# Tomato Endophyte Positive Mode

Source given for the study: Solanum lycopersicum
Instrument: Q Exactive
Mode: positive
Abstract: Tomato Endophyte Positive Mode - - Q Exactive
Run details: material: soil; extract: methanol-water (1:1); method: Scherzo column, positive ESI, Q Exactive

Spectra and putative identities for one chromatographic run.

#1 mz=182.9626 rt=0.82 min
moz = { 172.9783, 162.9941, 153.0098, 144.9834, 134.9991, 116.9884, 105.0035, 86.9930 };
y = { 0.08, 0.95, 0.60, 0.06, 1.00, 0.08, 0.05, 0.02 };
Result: Not annotated.

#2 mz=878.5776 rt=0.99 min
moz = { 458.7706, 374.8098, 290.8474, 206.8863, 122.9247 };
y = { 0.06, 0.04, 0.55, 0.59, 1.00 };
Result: Unknown.

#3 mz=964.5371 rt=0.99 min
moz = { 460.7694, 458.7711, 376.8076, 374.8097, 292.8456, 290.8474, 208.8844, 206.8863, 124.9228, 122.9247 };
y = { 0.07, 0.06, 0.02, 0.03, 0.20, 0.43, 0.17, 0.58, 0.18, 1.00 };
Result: Unassigned.

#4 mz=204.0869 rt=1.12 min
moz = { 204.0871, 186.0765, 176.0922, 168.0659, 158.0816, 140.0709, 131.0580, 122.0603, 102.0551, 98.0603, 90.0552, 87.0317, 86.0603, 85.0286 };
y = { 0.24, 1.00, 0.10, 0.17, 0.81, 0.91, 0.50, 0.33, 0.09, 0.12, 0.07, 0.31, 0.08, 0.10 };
label = ["C8H14NO5+ precursor", "C8H12NO4+ (loss of H2O)", "C7H14NO4+ (loss of CO)", "C8H10NO3+ (loss of 2 H2O)", "C7H12NO3+ (loss of CH2O2)", "C7H10NO2+ (loss of CH2O2 + H2O)", "", "C7H8NO+ (loss of CH6O4)", "C4H8NO2+", "C5H8NO+", "C3H8NO2+", "", "C4H8NO+", "C4H5O2+"]
Result: Ion formula C8H14NO5+; adduct and structure open.

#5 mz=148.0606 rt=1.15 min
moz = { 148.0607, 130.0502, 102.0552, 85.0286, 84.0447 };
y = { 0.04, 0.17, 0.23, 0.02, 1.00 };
label = ["C5H10NO4+ precursor", "C5H8NO3+ (loss of H2O)", "C4H8NO2+ (loss of CH2O2)", "", "C4H6NO+ (loss of CH2O2 + H2O)"]
Result: Best structure, with high confidence: glutamic acid, NC(CCC(=O)O)C(=O)O (C5H9NO4, [M+H]+). Class: Carboxylic acids and derivatives.
Possible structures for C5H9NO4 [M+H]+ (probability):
- 0.94 glutamic acid, NC(CCC(=O)O)C(=O)O
- 0.06 not listed

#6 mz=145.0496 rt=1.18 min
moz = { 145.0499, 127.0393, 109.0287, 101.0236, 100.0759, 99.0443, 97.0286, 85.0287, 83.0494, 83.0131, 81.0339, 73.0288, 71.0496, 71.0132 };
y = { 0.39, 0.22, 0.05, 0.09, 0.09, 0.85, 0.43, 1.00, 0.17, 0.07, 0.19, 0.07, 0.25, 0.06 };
label = ["C6H9O4+ precursor", "C6H7O3+ (loss of H2O)", "C6H5O2+ (loss of 2 H2O)", "C4H5O3+ (loss of C2H4O)", "", "C5H7O2+ (loss of CH2O2)", "C5H5O2+ (loss of CH4O2)", "C4H5O2+ (loss of C2H4O2)", "C5H7O+ (loss of CH2O3)", "C4H3O2+ (loss of C2H6O2)", "C5H5O+ (loss of CH2O2 + H2O)", "C3H5O2+ (loss of C3H4O2)", "C4H7O+ (loss of C2H2O3)", "C3H3O2+ (loss of C3H6O2)"]
Result: Ion formula C6H9O4+; adduct and structure open.

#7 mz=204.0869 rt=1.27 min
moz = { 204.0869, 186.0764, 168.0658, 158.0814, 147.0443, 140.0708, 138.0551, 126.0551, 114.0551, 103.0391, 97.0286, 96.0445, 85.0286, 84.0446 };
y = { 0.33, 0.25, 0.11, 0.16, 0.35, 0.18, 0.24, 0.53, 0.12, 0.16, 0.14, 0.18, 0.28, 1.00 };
label = ["C8H14NO5+ precursor", "C8H12NO4+ (loss of H2O)", "C8H10NO3+ (loss of 2 H2O)", "C7H12NO3+ (loss of CH2O2)", "", "C7H10NO2+ (loss of CH2O2 + H2O)", "C7H8NO2+ (loss of CH6O3)", "C6H8NO2+ (loss of C2H6O3)", "C5H8NO2+ (loss of C3H6O3)", "C4H7O3+", "C5H5O2+", "C5H6NO+", "C4H5O2+", "C4H6NO+"]
Result: Ion formula C8H14NO5+; adduct and structure open.

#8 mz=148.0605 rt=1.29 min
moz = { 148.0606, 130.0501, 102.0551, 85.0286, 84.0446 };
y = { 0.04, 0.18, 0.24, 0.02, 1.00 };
label = ["C5H10NO4+ precursor", "C5H8NO3+ (loss of H2O)", "C4H8NO2+ (loss of CH2O2)", "", "C4H6NO+ (loss of CH2O2 + H2O)"]
Result: Best structure, with high confidence: glutamic acid, NC(CCC(=O)O)C(=O)O (C5H9NO4, [M+H]+).
Possible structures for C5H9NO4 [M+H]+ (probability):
- 0.94 glutamic acid, NC(CCC(=O)O)C(=O)O
- 0.06 not listed

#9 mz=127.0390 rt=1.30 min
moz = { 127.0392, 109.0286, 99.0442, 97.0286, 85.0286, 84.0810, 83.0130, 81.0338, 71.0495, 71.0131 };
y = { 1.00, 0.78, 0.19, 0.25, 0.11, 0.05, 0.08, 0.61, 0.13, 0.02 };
label = ["C6H7O3+ precursor", "C6H5O2+ (loss of H2O)", "C5H7O2+ (loss of CO)", "", "C4H5O2+ (loss of C2H2O)", "", "C4H3O2+ (loss of C2H4O)", "C5H5O+ (loss of CH2O2)", "C4H7O+ (loss of C2O2)", "C3H3O2+ (loss of C3H4O)"]
Result: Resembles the [M+H]+ spectrum of a known compound (Cc1cc(O)c(C)o1, m/z 113.0597); the precursor differs by +O -H2. 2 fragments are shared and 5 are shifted. Ion C6H7O3+, neutral C6H6O3. Likely change: CH2 oxidized to a carbonyl. The scaffold is a hypothesis.

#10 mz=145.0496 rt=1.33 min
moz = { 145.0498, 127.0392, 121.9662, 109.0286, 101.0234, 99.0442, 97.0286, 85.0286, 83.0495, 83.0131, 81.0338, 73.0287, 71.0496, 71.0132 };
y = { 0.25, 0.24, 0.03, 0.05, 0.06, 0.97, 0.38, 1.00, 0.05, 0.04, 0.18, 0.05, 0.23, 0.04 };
label = ["C6H9O4+ precursor", "C6H7O3+ (loss of H2O)", "", "C6H5O2+ (loss of 2 H2O)", "C4H5O3+ (loss of C2H4O)", "C5H7O2+ (loss of CH2O2)", "C5H5O2+ (loss of CH4O2)", "C4H5O2+ (loss of C2H4O2)", "C5H7O+ (loss of CH2O3)", "C4H3O2+ (loss of C2H6O2)", "C5H5O+ (loss of CH2O2 + H2O)", "C3H5O2+ (loss of C3H4O2)", "C4H7O+ (loss of C2H2O3)", "C3H3O2+ (loss of C3H6O2)"]
Result: Ion formula C6H9O4+; adduct and structure open.

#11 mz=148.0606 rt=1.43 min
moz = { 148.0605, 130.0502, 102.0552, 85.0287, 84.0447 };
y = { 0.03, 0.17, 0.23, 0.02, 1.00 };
label = ["C5H10NO4+ precursor", "C5H8NO3+ (loss of H2O)", "C4H8NO2+ (loss of CH2O2)", "", "C4H6NO+ (loss of CH2O2 + H2O)"]
Result: Best structure, with high confidence: glutamic acid, NC(CCC(=O)O)C(=O)O (C5H9NO4, [M+H]+). Class: Carboxylic acids and derivatives.
Possible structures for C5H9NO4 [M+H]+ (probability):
- 0.94 glutamic acid, NC(CCC(=O)O)C(=O)O
- 0.06 not listed

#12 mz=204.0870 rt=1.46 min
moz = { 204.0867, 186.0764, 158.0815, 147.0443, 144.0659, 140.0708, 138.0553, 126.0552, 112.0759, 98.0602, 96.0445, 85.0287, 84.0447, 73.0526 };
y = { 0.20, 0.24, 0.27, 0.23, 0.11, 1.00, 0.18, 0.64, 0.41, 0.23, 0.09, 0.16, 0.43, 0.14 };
label = ["C8H14NO5+ precursor", "C8H12NO4+ (loss of H2O)", "C7H12NO3+ (loss of CH2O2)", "", "C6H10NO3+ (loss of C2H4O2)", "C7H10NO2+ (loss of CH2O2 + H2O)", "C7H8NO2+ (loss of CH6O3)", "C6H8NO2+ (loss of C2H6O3)", "C6H10NO+ (loss of C2H4O4)", "C5H8NO+", "C5H6NO+", "C4H5O2+", "C4H6NO+", ""]
Result: Ion formula C8H14NO5+; adduct and structure open.

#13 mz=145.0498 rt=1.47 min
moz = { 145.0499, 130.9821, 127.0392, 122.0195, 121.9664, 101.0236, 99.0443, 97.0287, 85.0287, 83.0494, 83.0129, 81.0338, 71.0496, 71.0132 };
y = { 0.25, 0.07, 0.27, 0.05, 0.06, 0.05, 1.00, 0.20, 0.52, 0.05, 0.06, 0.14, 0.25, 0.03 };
label = ["C6H9O4+ precursor", "", "C6H7O3+ (loss of H2O)", "", "", "C4H5O3+ (loss of C2H4O)", "C5H7O2+ (loss of CH2O2)", "C5H5O2+ (loss of CH4O2)", "C4H5O2+ (loss of C2H4O2)", "C5H7O+ (loss of CH2O3)", "C4H3O2+ (loss of C2H6O2)", "C5H5O+ (loss of CH2O2 + H2O)", "C4H7O+ (loss of C2H2O3)", ""]
Result: Ion formula C6H9O4+; adduct and structure open.

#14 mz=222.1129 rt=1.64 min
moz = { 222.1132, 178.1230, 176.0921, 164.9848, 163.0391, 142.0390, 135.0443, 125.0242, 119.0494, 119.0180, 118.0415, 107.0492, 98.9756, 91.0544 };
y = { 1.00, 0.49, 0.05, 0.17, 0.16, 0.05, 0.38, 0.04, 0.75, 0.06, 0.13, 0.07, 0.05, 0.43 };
label = ["C12H16NO3+ precursor", "C11H16NO+ (loss of CO2)", "", "", "C9H7O3+ (loss of C3H9N)", "", "C8H7O2+ (loss of C4H9NO)", "C6H5O3+ (loss of C6H11N)", "C8H7O+", "", "C8H6O+•", "C7H7O+", "", "C7H7+"]
Result: Ion formula C12H16NO3+; adduct and structure open.

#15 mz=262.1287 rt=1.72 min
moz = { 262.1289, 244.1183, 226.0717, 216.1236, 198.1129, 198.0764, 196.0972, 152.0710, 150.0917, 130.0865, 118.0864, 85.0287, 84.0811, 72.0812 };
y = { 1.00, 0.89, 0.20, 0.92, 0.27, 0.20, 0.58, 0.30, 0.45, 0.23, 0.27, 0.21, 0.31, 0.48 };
label = ["C11H20NO6+ precursor", "C11H18NO5+ (loss of H2O)", "", "C10H18NO4+ (loss of CH2O2)", "C10H16NO3+ (loss of CH2O2 + H2O)", "C9H12NO4+ (loss of C2H8O2)", "C10H14NO3+ (loss of CH6O3)", "C8H10NO2+", "C9H12NO+", "C6H12NO2+", "C5H12NO2+", "C4H5O2+", "C5H10N+", "C4H10N+"]
Result: Ion formula C11H20NO6+; adduct and structure open. Class: Carboxylic acids and derivatives.

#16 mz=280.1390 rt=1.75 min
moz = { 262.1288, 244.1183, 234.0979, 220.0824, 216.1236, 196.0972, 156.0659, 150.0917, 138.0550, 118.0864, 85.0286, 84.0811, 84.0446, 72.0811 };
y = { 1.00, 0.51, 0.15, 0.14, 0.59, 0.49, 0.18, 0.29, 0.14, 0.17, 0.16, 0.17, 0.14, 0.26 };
label = ["C11H20NO6+ (loss of H2O)", "C11H18NO5+ (loss of 2 H2O)", "C9H16NO6+ (loss of C2H6O)", "C8H14NO6+ (loss of C3H8O)", "C10H18NO4+ (loss of CH2O2 + H2O)", "C10H14NO3+ (loss of CH8O4)", "", "C9H12NO+", "C7H8NO2+", "C5H12NO2+", "C4H5O2+", "C5H10N+", "C4H6NO+", "C4H10N+"]
Result: Ion C11H22NO7+, likely [M+H]+ of C11H21NO7; structure open.
Possible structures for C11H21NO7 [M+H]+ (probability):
- 0.10 CC(C)C(NCC(=O)C(O)C(O)C(O)CO)C(=O)O
- 0.08 N-(1-Deoxy-1-fructosyl)valine, CC(C)C(NCC1(O)OC(CO)C(O)C1O)C(=O)O
- 0.03 N-(1-deoxy-fructopyranos-1-yl)-valine betaine, CC(C)C(NCC1(O)OCC(O)C(O)C1O)C(=O)O
- 0.79 not listed

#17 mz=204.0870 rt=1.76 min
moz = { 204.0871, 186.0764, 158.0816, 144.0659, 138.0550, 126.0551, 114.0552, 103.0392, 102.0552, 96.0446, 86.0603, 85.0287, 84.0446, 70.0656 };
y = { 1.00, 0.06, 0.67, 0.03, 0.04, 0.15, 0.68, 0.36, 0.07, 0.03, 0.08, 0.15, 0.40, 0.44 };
label = ["C8H14NO5+ precursor", "C8H12NO4+ (loss of H2O)", "C7H12NO3+ (loss of CH2O2)", "C6H10NO3+ (loss of C2H4O2)", "C7H8NO2+ (loss of CH6O3)", "C6H8NO2+ (loss of C2H6O3)", "C5H8NO2+ (loss of C3H6O3)", "C4H7O3+", "C4H8NO2+", "C5H6NO+", "C4H8NO+", "C4H5O2+", "C4H6NO+", "C4H8N+"]
Result: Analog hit: Glucosamine | NC1C(O)OC(CO)C(O)C1O | [M+H-H2O]+ | delta +42.0106 | +C2H2O. (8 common, 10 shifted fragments) Ion formula C8H14NO5+. The scaffold is a hypothesis.

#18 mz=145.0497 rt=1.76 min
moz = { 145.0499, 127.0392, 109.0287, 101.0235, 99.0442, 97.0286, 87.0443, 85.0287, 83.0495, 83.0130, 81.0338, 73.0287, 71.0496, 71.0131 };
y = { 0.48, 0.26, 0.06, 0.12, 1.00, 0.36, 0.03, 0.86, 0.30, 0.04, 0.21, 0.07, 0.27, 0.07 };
label = ["C6H9O4+ precursor", "C6H7O3+ (loss of H2O)", "C6H5O2+ (loss of 2 H2O)", "C4H5O3+ (loss of C2H4O)", "C5H7O2+ (loss of CH2O2)", "C5H5O2+ (loss of CH4O2)", "", "C4H5O2+ (loss of C2H4O2)", "C5H7O+ (loss of CH2O3)", "C4H3O2+ (loss of C2H6O2)", "C5H5O+ (loss of CH2O2 + H2O)", "C3H5O2+ (loss of C3H4O2)", "C4H7O+ (loss of C2H2O3)", "C3H3O2+ (loss of C3H6O2)"]
Result: Ion formula C6H9O4+; adduct and structure open.

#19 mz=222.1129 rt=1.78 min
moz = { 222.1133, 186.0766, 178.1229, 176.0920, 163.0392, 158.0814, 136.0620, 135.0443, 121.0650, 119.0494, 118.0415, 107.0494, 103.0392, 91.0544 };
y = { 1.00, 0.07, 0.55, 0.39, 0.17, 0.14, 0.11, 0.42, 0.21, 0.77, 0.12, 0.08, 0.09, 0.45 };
label = ["C12H16NO3+ precursor", "", "C11H16NO+ (loss of CO2)", "", "C9H7O3+ (loss of C3H9N)", "C7H12NO3+ (loss of C5H4)", "", "C8H7O2+ (loss of C4H9NO)", "C8H9O+", "C8H7O+", "C8H6O+•", "C7H7O+", "C4H7O3+", "C7H7+"]
Result: Ion formula C12H16NO3+; adduct and structure open.

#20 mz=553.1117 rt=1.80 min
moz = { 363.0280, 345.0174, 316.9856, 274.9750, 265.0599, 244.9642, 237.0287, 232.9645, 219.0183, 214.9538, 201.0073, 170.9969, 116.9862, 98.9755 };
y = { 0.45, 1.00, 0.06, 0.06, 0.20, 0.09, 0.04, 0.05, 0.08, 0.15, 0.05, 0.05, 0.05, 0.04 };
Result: No annotation.

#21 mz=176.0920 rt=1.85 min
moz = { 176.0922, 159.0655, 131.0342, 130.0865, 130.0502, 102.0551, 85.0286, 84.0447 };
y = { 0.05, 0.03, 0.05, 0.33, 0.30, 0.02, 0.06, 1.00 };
label = ["C7H14NO4+ precursor", "", "C5H7O4+ (loss of C2H7N)", "C6H12NO2+ (loss of CH2O2)", "C5H8NO3+ (loss of C2H6O)", "", "C4H5O2+ (loss of C3H9NO2)", "C4H6NO+ (loss of C3H8O3)"]
Result: Ion formula C7H14NO4+; adduct and structure open. Class: Carboxylic acids and derivatives.

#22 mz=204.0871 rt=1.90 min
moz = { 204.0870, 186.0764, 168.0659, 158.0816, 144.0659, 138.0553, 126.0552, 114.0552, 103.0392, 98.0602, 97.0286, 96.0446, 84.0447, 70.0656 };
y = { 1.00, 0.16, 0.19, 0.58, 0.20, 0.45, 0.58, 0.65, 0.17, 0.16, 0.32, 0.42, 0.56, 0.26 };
label = ["C8H14NO5+ precursor", "C8H12NO4+ (loss of H2O)", "C8H10NO3+ (loss of 2 H2O)", "C7H12NO3+ (loss of CH2O2)", "C6H10NO3+ (loss of C2H4O2)", "C7H8NO2+ (loss of CH6O3)", "C6H8NO2+ (loss of C2H6O3)", "C5H8NO2+ (loss of C3H6O3)", "C4H7O3+", "C5H8NO+", "C5H5O2+", "C5H6NO+", "C4H6NO+", "C4H8N+"]
Result: Ion formula C8H14NO5+; adduct and structure open.

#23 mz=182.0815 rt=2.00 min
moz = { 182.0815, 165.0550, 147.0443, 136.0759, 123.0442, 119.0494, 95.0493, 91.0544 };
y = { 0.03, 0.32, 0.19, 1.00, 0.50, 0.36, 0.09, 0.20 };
label = ["C9H12NO3+ precursor", "C9H9O3+ (loss of NH3)", "C9H7O2+ (loss of H2O + NH3)", "C8H10NO+ (loss of CH2O2)", "C7H7O2+ (loss of C2H5NO)", "C8H7O+ (loss of CH5NO2)", "C6H7O+ (loss of C3H5NO2)", "C7H7+ (loss of C2H5NO3)"]
Result: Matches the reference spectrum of Tyrosine. Formula C9H11NO3, ion [M+H]+, structure NC(Cc1ccc(O)cc1)C(=O)O.

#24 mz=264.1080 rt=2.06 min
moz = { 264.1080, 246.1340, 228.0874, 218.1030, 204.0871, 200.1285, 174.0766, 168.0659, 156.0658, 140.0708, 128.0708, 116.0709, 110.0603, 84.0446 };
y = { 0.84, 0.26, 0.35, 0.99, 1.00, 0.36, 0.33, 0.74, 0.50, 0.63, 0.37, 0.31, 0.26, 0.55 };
label = ["C10H18NO7+ precursor", "", "C10H14NO5+ (loss of 2 H2O)", "C9H16NO5+ (loss of CH2O2)", "C8H14NO5+ (loss of C2H4O2)", "", "C7H12NO4+ (loss of C3H6O3)", "C8H10NO3+ (loss of C2H8O4)", "C7H10NO3+", "C7H10NO2+", "C6H10NO2+", "C5H10NO2+", "C6H8NO+", "C4H6NO+"]
Result: Ion C10H18NO7+, likely [M+H]+ of C10H17NO7; structure open.
Possible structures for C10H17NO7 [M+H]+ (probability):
- 0.27 CC(O)C(NC(CCCC(=O)O)C(=O)O)C(=O)O
- 0.73 not listed

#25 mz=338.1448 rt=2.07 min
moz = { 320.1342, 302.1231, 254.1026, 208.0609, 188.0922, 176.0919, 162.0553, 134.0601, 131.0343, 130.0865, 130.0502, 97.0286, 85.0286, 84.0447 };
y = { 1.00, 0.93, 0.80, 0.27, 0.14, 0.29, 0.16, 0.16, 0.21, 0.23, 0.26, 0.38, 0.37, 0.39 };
label = ["C13H22NO8+ (loss of H2O)", "C13H20NO7+ (loss of 2 H2O)", "C12H16NO5+ (loss of CH8O4)", "C10H10NO4+", "C8H14NO4+", "C7H14NO4+", "C9H8NO2+", "C8H8NO+", "C5H7O4+", "C6H12NO2+", "C5H8NO3+", "C5H5O2+", "C4H5O2+", "C4H6NO+"]
Result: Ion C13H24NO9+, likely [M+H]+ of C13H23NO9; structure open.
Possible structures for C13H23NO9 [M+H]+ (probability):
- 0.15 CCOC(=O)CCC(NCC(=O)C(O)C(O)C(O)CO)C(=O)O (in silico)
- 0.85 not listed

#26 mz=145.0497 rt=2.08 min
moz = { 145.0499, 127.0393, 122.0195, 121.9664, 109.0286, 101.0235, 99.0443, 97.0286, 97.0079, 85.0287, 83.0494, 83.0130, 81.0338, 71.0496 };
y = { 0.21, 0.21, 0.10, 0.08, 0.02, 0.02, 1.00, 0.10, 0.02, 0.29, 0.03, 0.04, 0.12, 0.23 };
label = ["C6H9O4+ precursor", "C6H7O3+ (loss of H2O)", "", "", "", "", "C5H7O2+ (loss of CH2O2)", "C5H5O2+ (loss of CH4O2)", "", "C4H5O2+ (loss of C2H4O2)", "", "C4H3O2+ (loss of C2H6O2)", "C5H5O+ (loss of CH2O2 + H2O)", "C4H7O+ (loss of C2H2O3)"]
Result: Ion formula C6H9O4+; adduct and structure open.

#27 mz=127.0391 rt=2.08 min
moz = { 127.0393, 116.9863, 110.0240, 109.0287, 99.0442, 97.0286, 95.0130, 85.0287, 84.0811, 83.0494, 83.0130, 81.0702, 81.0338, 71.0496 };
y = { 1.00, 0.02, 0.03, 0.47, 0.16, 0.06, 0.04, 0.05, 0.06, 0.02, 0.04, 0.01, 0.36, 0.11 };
label = ["C6H7O3+ precursor", "", "", "C6H5O2+ (loss of H2O)", "C5H7O2+ (loss of CO)", "C5H5O2+ (loss of CH2O)", "C5H3O2+ (loss of CH4O)", "C4H5O2+ (loss of C2H2O)", "", "C5H7O+ (loss of CO2)", "C4H3O2+ (loss of C2H4O)", "", "C5H5O+ (loss of CH2O2)", "C4H7O+ (loss of C2O2)"]
Result: The ion is best explained as C6H7O3+. Possibly an in-source product of 26.

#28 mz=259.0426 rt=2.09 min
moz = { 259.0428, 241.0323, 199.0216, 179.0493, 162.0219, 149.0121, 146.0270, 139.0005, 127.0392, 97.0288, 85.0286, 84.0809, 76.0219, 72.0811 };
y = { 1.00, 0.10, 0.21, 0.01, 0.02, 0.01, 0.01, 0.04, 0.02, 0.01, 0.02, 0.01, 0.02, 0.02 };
label = ["C8H12NaO8+ precursor", "C8H10NaO7+ (loss of H2O)", "C6H8NaO6+ (loss of C2H4O2)", "", "", "", "", "C4H4NaO4+", "C6H7O3+", "C5H5O2+", "C4H5O2+", "", "", ""]
Result: Ion C8H12NaO8+, likely [M+Na]+ of C8H12O8; structure open.

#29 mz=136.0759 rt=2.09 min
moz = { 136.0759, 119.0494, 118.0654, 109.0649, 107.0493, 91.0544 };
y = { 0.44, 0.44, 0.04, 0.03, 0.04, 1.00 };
label = ["C8H10NO+ precursor", "C8H7O+ (loss of NH3)", "", "", "C7H7O+ (loss of CH3N)", "C7H7+ (loss of CH3NO)"]
Result: Ion formula C8H10NO+; adduct and structure open. May be an in-source fragment.

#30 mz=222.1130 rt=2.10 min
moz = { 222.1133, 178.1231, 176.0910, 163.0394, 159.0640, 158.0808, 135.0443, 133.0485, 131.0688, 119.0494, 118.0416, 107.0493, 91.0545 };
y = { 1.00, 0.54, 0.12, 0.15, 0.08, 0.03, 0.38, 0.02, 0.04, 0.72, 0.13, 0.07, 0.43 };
label = ["C12H16NO3+ precursor", "C11H16NO+ (loss of CO2)", "", "C9H7O3+ (loss of C3H9N)", "", "C7H12NO3+ (loss of C5H4)", "C8H7O2+ (loss of C4H9NO)", "", "", "C8H7O+", "C8H6O+•", "C7H7O+", "C7H7+"]
Result: Ion formula C12H16NO3+; adduct and structure open.

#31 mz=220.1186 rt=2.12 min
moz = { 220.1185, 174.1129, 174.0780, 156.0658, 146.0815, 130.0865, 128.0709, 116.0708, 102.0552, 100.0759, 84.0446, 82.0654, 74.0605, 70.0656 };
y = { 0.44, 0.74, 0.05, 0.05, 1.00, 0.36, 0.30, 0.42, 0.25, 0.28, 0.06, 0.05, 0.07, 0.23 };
label = ["C9H18NO5+ precursor", "C8H16NO3+ (loss of CH2O2)", "", "C7H10NO3+ (loss of C2H8O2)", "C6H12NO3+ (loss of C3H6O2)", "C6H12NO2+ (loss of C3H6O3)", "C6H10NO2+ (loss of C3H8O3)", "C5H10NO2+", "C4H8NO2+", "C5H10NO+", "C4H6NO+", "C5H8N+", "C3H8NO+", "C4H8N+"]
Result: Ion C9H18NO5+, likely [M+H]+ of C9H17NO5; structure open. Class: Carboxylic acids and derivatives.
Possible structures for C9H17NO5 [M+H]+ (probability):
- 0.28 CC(C)C(NC(C(=O)O)C(C)O)C(=O)O
- 0.72 not listed

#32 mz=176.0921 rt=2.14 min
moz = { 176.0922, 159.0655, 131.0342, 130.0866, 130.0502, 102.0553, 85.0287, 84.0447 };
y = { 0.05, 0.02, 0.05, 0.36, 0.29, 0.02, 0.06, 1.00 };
label = ["C7H14NO4+ precursor", "", "C5H7O4+ (loss of C2H7N)", "C6H12NO2+ (loss of CH2O2)", "C5H8NO3+ (loss of C2H6O)", "", "C4H5O2+ (loss of C3H9NO2)", "C4H6NO+ (loss of C3H8O3)"]
Result: Ion formula C7H14NO4+; adduct and structure open.

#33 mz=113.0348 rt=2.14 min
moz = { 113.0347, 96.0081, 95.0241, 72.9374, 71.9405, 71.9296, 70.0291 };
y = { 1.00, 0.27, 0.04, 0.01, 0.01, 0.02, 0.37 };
label = ["C4H5N2O2+ precursor", "C4H2NO2+ (loss of NH3)", "C4H3N2O+ (loss of H2O)", "", "", "", "C3H4NO+ (loss of HNCO)"]
Result: Ion formula C4H5N2O2+; adduct and structure open.
